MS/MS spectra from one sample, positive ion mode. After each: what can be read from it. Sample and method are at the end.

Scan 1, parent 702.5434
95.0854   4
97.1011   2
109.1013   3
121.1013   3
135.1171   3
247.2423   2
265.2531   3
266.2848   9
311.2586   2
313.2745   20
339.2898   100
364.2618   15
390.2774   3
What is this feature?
C39H77NO7P+; most likely C39H76NO7P as [M+H]+. No structure assigned. Class: Glycerophospholipids. Retention time: 1306 s.
Peak assignments: 339.2898 C21H39O3+; 313.2745 C19H37O3+; 266.2848 C18H36N+

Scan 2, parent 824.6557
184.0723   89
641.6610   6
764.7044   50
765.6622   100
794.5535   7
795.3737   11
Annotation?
[M+H]+ of PC O-40:4, C48H90NO7P (rule-based lipid annotation). Retention time: 1341 s.
Peak assignments: 641.6610 C45H85O+ (loss of C3H6NO6P); 184.0723 C9H12O4+•

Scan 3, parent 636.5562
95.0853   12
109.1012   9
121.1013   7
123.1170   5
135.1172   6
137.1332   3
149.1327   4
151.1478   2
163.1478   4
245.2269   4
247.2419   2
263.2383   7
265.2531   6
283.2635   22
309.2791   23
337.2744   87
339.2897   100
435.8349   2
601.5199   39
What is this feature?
Lipid: DG 18:1_18:2 (C39H70O5, [M+NH4]+). Retention time: 1348 s.
Peak assignments: 601.5199 C39H69O4+ (loss of H2O + NH3); 339.2897 C21H39O3+; 337.2744 C21H37O3+; 309.2791 C20H37O2+; 283.2635 C18H35O2+; 265.2531 C18H33O+; 263.2383 C18H31O+; 245.2269 C18H29+; 149.1327 C11H17+; 135.1172 C10H15+; 123.1170 C9H15+; 121.1013 C9H13+; 109.1012 C8H13+; 95.0853 C7H11+

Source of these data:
Sample origin: Homo sapiens
MS platform: LTQ Velos ETD
Study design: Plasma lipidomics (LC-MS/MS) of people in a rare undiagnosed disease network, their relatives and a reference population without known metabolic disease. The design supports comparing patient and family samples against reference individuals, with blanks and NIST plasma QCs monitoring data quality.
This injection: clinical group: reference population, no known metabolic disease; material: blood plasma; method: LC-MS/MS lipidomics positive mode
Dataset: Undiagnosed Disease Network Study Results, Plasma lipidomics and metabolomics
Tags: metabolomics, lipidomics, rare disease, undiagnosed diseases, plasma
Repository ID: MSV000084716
